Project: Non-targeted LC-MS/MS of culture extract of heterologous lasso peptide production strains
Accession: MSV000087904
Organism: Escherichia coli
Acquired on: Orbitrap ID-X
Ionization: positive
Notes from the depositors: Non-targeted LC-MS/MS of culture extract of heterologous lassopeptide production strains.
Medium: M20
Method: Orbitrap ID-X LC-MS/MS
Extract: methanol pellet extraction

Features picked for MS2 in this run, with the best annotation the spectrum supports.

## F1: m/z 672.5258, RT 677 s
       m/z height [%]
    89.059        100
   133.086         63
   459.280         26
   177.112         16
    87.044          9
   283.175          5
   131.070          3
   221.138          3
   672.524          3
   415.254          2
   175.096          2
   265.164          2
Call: Likely formula C34H70O11 ([M+NH4]+, ion C34H74NO11+). Likely class: Organooxygen compounds. (p = 0.93).
Annotated peaks: m/z 672.524 C34H74NO11+ precursor; m/z 459.280 C20H43O11+; m/z 283.175 C12H27O7+; m/z 177.112 C8H17O4+; m/z 133.086 C6H13O3+; m/z 89.059 C4H9O2+; m/z 87.044 C4H7O2+
Possible structures for C34H70O11 [M+NH4]+ (probability): CCCCCCCCCCCCCCOCCOCCOCCOCCOCCOCCOCCOCCOCCOCCO 0.28; CCCCCCCCCCCCC(C)OCCOCCOCCOCCOCCOCCOCCOCCOCCOCCO (in silico) 0.05; other 0.67

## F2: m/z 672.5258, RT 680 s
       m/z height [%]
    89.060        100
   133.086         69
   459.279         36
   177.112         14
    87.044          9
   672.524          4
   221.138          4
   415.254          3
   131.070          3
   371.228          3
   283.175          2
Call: Likely formula C34H70O11 ([M+NH4]+, ion C34H74NO11+). Likely class: Organooxygen compounds. (p = 0.93).
Annotated peaks: m/z 672.524 C34H74NO11+ precursor; m/z 459.279 C20H43O11+; m/z 177.112 C8H17O4+; m/z 133.086 C6H13O3+; m/z 89.060 C4H9O2+; m/z 87.044 C4H7O2+
Possible structures for C34H70O11 [M+NH4]+ (probability): CCCCCCCCCCCCCCOCCOCCOCCOCCOCCOCCOCCOCCOCCOCCO 0.28; CCCCCCCCCCCCC(C)OCCOCCOCCOCCOCCOCCOCCOCCOCCOCCO (in silico) 0.05; other 0.67

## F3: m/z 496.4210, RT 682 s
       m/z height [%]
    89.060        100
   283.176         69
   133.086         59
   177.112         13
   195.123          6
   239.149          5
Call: Likely formula C26H54O7 ([M+NH4]+, ion C26H58NO7+). (p = 0.92).
Annotated peaks: m/z 283.176 C12H27O7+; m/z 239.149 C10H23O6+; m/z 195.123 C8H19O5+
Possible structures for C26H54O7 [M+NH4]+ (probability): 3,6,9,12,15,18-Hexaoxadotriacontan-1-ol, CCCCCCCCCCCCCCOCCOCCOCCOCCOCCOCCO 0.30; CCCCCCCCCCCCC(C)OCCOCCOCCOCCOCCOCCO (in silico) 0.07; other 0.63

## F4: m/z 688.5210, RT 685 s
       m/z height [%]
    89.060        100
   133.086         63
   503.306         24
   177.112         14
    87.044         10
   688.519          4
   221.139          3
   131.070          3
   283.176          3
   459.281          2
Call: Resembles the [M+NH4]+ spectrum of Polidocanol (CCCCCCCCCCCCOCCOCCOCCOCCOCCOCCOCCOCCOCCO, m/z 600.4681); the precursor differs by +C4H8O2. Ion C34H74NO12+, neutral C34H70O12. The formula is firmer than the structure.
Annotated peaks: m/z 688.519 C34H74NO12+ precursor; m/z 503.306 C22H47O12+; m/z 459.281 C20H43O11+; m/z 283.176 C12H27O7+; m/z 221.139 C10H21O5+; m/z 177.112 C8H17O4+; m/z 133.086 C6H13O3+; m/z 131.070 C6H11O3+; m/z 89.060 C4H9O2+; m/z 87.044 C4H7O2+

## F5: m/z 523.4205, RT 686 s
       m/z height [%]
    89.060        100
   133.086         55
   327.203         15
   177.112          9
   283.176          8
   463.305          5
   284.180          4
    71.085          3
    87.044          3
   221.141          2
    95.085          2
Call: Likely formula C28H58O8 ([M+H]+, ion C28H59O8+). (p = 0.95).
Possible structures for C28H58O8 [M+H]+ (probability): CCCCCCCCCCCCCCOCCOCCOCCOCCOCCOCCOCCO 0.40; CCCCCCCCCCCCC(C)OCCOCCOCCOCCOCCOCCOCCO (in silico) 0.04; other 0.56

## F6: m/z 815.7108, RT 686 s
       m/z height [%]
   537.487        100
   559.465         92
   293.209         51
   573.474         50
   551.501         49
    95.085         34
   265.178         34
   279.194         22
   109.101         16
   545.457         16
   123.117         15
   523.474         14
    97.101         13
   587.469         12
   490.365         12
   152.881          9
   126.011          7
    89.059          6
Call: Likely formula C50H96O6 ([M+Na]+, ion C50H96NaO6+). Likely class: Glycerolipids. (p = 0.98).
Annotated peaks: m/z 537.487 C34H65O4+; m/z 293.209 C16H30NaO3+; m/z 279.194 C17H27O3+; m/z 265.178 C14H26NaO3+; m/z 123.117 C9H15+; m/z 109.101 C8H13+; m/z 97.101 C7H13+; m/z 95.085 C7H11+

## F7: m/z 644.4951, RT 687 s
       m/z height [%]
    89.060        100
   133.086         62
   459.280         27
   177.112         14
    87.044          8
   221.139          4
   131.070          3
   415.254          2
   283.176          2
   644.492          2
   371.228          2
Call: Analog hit: Polidocanol | CCCCCCCCCCCCOCCOCCOCCOCCOCCOCCOCCOCCOCCO | [M+NH4]+ | delta +44.0262 | +C2H4O. That gives C32H66O11 ([M+NH4]+). The link is tentative.
Annotated peaks: m/z 644.492 C32H70NO11+ precursor; m/z 459.280 C20H43O11+; m/z 415.254 C18H39O10+; m/z 371.228 C16H35O9+; m/z 283.176 C12H27O7+; m/z 221.139 C10H21O5+; m/z 177.112 C8H17O4+; m/z 133.086 C6H13O3+; m/z 131.070 C6H11O3+; m/z 89.060 C4H9O2+; m/z 87.044 C4H7O2+

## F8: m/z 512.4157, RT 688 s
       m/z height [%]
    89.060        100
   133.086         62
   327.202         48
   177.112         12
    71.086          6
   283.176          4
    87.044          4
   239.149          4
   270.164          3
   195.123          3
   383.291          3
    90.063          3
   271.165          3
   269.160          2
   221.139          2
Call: Likely formula C26H54O8 ([M+NH4]+, ion C26H58NO8+). Likely class: Organooxygen compounds. (p = 0.95).
Annotated peaks: m/z 327.202 C14H31O8+; m/z 283.176 C12H27O7+; m/z 177.112 C8H17O4+; m/z 133.086 C6H13O3+; m/z 89.060 C4H9O2+; m/z 71.086 C5H11+
Possible structures for C26H54O8 [M+NH4]+ (probability): Dodecylheptaglycol, CCCCCCCCCCCCOCCOCCOCCOCCOCCOCCOCCO 0.30; CCCCCCCCCCC(C)OCCOCCOCCOCCOCCOCCOCCO (in silico) 0.05; other 0.65

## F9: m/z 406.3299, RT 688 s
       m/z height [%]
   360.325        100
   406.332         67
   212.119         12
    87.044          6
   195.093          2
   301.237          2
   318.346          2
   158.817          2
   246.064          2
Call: Not annotated.

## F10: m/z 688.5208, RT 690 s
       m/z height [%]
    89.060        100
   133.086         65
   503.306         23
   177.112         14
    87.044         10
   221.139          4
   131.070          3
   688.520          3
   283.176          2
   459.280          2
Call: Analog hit: Polidocanol | CCCCCCCCCCCCOCCOCCOCCOCCOCCOCCOCCOCCOCCO | [M+NH4]+ | delta +88.0524 | +C4H8O2. So [M+NH4]+ of C34H70O12. The formula is firmer than the structure.
Annotated peaks: m/z 688.520 C34H74NO12+ precursor; m/z 503.306 C22H47O12+; m/z 459.280 C20H43O11+; m/z 283.176 C12H27O7+; m/z 221.139 C10H21O5+; m/z 177.112 C8H17O4+; m/z 133.086 C6H13O3+; m/z 131.070 C6H11O3+; m/z 89.060 C4H9O2+; m/z 87.044 C4H7O2+

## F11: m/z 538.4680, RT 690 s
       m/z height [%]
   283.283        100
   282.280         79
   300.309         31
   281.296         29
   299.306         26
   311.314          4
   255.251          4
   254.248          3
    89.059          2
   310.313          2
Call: No confident match or formula.

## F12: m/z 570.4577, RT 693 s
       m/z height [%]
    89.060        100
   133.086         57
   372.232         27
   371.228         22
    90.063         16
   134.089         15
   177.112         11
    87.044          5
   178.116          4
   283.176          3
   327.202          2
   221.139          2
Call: Likely formula C29H60O9 ([M+NH4]+, ion C29H64NO9+). Likely class: Organooxygen compounds. (p = 0.96).
Annotated peaks: m/z 371.228 C16H35O9+; m/z 177.112 C8H17O4+; m/z 133.086 C6H13O3+; m/z 89.060 C4H9O2+; m/z 87.044 C4H7O2+
Possible structures for C29H60O9 [M+NH4]+ (probability): CCCCCCCCCCCC(C)OCCOCCOCCOCCOCCOCCOCCOCCO 0.26; CCCCCCCCCCCCCOCCOCCOCCOCCOCCOCCOCCOCCO 0.14; CCCCCCCCCCC(CC)OCCOCCOCCOCCOCCOCCOCCOCCO (in silico) 0.04; CCCCCCC(CCCCCC)OCCOCCOCCOCCOCCOCCOCCOCCO (in silico) 0.03; other 0.53

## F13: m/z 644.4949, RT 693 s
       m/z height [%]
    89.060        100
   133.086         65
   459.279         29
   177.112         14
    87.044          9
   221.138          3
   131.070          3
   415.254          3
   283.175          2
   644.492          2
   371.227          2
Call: Level 3: related to the [M+NH4]+ ion of Polidocanol, CCCCCCCCCCCCOCCOCCOCCOCCOCCOCCOCCOCCOCCO, with +C2H4O (+44.0262 Da). Formula C32H66O11, [M+NH4]+. Treat the relationship as a lead only.
Annotated peaks: m/z 644.492 C32H70NO11+ precursor; m/z 459.279 C20H43O11+; m/z 415.254 C18H39O10+; m/z 371.227 C16H35O9+; m/z 283.175 C12H27O7+; m/z 221.138 C10H21O5+; m/z 177.112 C8H17O4+; m/z 133.086 C6H13O3+; m/z 131.070 C6H11O3+; m/z 89.060 C4H9O2+; m/z 87.044 C4H7O2+

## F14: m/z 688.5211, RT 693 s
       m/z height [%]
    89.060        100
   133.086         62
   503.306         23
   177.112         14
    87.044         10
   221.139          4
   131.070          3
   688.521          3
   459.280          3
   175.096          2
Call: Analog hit: Polidocanol | CCCCCCCCCCCCOCCOCCOCCOCCOCCOCCOCCOCCOCCO | [M+NH4]+ | delta +88.0524 | +C4H8O2. That gives C34H70O12 ([M+NH4]+). Treat the relationship as a lead only.
Annotated peaks: m/z 688.521 C34H74NO12+ precursor; m/z 503.306 C22H47O12+; m/z 459.280 C20H43O11+; m/z 221.139 C10H21O5+; m/z 177.112 C8H17O4+; m/z 175.096 C8H15O4+; m/z 133.086 C6H13O3+; m/z 131.070 C6H11O3+; m/z 89.060 C4H9O2+; m/z 87.044 C4H7O2+

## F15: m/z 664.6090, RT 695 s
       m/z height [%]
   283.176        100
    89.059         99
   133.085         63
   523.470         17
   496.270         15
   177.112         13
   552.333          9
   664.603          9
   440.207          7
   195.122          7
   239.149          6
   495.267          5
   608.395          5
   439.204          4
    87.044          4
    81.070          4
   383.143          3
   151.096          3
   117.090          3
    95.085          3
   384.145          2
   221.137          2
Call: No annotation.

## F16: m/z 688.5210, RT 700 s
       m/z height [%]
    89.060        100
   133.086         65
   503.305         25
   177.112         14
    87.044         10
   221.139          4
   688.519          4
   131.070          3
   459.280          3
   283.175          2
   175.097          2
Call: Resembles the [M+NH4]+ spectrum of Polidocanol (CCCCCCCCCCCCOCCOCCOCCOCCOCCOCCOCCOCCOCCO, m/z 600.4681); the precursor differs by +C4H8O2. Likely C34H70O12, observed as [M+NH4]+. The formula is firmer than the structure.
Annotated peaks: m/z 688.519 C34H74NO12+ precursor; m/z 503.305 C22H47O12+; m/z 459.280 C20H43O11+; m/z 283.175 C12H27O7+; m/z 221.139 C10H21O5+; m/z 177.112 C8H17O4+; m/z 175.097 C8H15O4+; m/z 133.086 C6H13O3+; m/z 131.070 C6H11O3+; m/z 89.060 C4H9O2+; m/z 87.044 C4H7O2+

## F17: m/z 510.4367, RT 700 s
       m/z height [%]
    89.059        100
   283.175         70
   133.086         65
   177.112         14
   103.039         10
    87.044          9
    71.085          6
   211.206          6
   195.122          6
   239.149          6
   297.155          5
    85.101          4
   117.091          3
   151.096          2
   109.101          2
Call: Likely formula C27H56O7 ([M+NH4]+, ion C27H60NO7+). (p = 0.95).
Annotated peaks: m/z 283.175 C12H27O7+; m/z 239.149 C10H23O6+; m/z 211.206 C14H27O+; m/z 195.122 C8H19O5+; m/z 103.039 C4H7O3+; m/z 87.044 C4H7O2+; m/z 85.101 C6H13+; m/z 71.085 C5H11+
Possible structures for C27H56O7 [M+NH4]+ (probability): CCCCCCCCCCCCCCCOCCOCCOCCOCCOCCOCCO 0.36; CCCCCCCCCCCCCC(C)OCCOCCOCCOCCOCCOCCO (in silico) 0.07; other 0.57

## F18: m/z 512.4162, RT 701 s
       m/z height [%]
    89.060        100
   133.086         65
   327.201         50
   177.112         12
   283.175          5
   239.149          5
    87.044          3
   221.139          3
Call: Likely formula C26H54O8 ([M+NH4]+, ion C26H58NO8+). Likely class: Organooxygen compounds. (p = 0.96).
Annotated peaks: m/z 327.201 C14H31O8+; m/z 283.175 C12H27O7+; m/z 239.149 C10H23O6+; m/z 177.112 C8H17O4+; m/z 133.086 C6H13O3+; m/z 89.060 C4H9O2+
Possible structures for C26H54O8 [M+NH4]+ (probability): Dodecylheptaglycol, CCCCCCCCCCCCOCCOCCOCCOCCOCCOCCOCCO 0.30; CCCCCCCCCCC(C)OCCOCCOCCOCCOCCOCCOCCO (in silico) 0.05; other 0.65

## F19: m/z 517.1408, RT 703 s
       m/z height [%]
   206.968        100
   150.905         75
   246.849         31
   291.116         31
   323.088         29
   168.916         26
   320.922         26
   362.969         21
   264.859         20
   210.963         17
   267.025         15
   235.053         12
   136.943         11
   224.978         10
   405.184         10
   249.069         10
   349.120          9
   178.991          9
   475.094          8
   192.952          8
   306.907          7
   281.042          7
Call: Not annotated.

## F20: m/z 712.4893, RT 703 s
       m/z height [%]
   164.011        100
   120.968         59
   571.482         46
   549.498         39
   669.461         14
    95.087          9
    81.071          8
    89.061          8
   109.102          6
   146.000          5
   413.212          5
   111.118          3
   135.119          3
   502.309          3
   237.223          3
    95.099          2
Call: Likely formula C37H72NO8P ([M+Na]+, ion C37H72NNaO8P+). Likely class: Glycerophospholipids. (p = 0.92).
Annotated peaks: m/z 571.482 C32H69NaO4P+; m/z 146.000 C4H5NO3P+; m/z 120.968 C2H2O4P+

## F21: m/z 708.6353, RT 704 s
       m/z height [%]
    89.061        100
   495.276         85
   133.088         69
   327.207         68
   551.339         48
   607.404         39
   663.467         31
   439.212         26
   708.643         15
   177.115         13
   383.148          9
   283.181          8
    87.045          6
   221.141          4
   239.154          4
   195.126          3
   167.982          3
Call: Unknown.

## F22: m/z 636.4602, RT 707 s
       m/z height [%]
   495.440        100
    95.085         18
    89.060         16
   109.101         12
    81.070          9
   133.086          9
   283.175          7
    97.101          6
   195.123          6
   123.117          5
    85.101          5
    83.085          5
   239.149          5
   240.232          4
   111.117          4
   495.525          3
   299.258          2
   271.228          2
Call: Lipid: PE 28:0 (C33H66NO8P, [M+H]+).
Annotated peaks: m/z 495.440 C31H59O4+; m/z 195.123 C8H19O5+; m/z 123.117 C9H15+; m/z 109.101 C8H13+; m/z 97.101 C7H13+; m/z 95.085 C7H11+; m/z 85.101 C6H13+; m/z 83.085 C6H11+; m/z 81.070 C6H9+

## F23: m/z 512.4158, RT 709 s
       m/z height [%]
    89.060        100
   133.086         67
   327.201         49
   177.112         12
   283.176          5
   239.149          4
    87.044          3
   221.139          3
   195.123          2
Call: Likely formula C26H54O8 ([M+NH4]+, ion C26H58NO8+). Likely class: Organooxygen compounds. (p = 0.96).
Annotated peaks: m/z 327.201 C14H31O8+; m/z 283.176 C12H27O7+; m/z 239.149 C10H23O6+; m/z 177.112 C8H17O4+; m/z 133.086 C6H13O3+; m/z 89.060 C4H9O2+
Possible structures for C26H54O8 [M+NH4]+ (probability): Dodecylheptaglycol, CCCCCCCCCCCCOCCOCCOCCOCCOCCOCCOCCO 0.30; CCCCCCCCCCC(C)OCCOCCOCCOCCOCCOCCOCCO (in silico) 0.05; other 0.65

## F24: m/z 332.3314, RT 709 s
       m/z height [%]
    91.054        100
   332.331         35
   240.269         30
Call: Benzyl-dimethyl-tetradecylammonium, CCCCCCCCCCCCCC[N+](C)(C)Cc1ccccc1 or a close isomer (C23H42N, [M]+). Likely class: Benzene and substituted derivatives. (p = 0.97).
Annotated peaks: m/z 332.331 C23H42N+ precursor; m/z 240.269 C16H34N+; m/z 91.054 C7H7+
Possible structures for C23H42N [M]+ (probability): Benzyl-dimethyl-tetradecylammonium, CCCCCCCCCCCCCC[N+](C)(C)Cc1ccccc1 0.97; other 0.03

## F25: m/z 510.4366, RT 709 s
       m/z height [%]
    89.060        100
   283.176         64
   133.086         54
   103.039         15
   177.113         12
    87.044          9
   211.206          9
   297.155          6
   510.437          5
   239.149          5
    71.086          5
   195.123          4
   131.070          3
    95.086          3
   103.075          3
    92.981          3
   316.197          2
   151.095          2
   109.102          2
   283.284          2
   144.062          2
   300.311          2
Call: Likely formula C27H56O7 ([M+NH4]+, ion C27H60NO7+). (p = 0.95).
Annotated peaks: m/z 510.437 C27H60NO7+ precursor; m/z 239.149 C10H23O6+; m/z 211.206 C14H27O+; m/z 103.039 C4H7O3+; m/z 87.044 C4H7O2+; m/z 71.086 C5H11+
Possible structures for C27H56O7 [M+NH4]+ (probability): CCCCCCCCCCCCCCCOCCOCCOCCOCCOCCOCCO 0.36; CCCCCCCCCCCCCC(C)OCCOCCOCCOCCOCCOCCO (in silico) 0.07; other 0.57
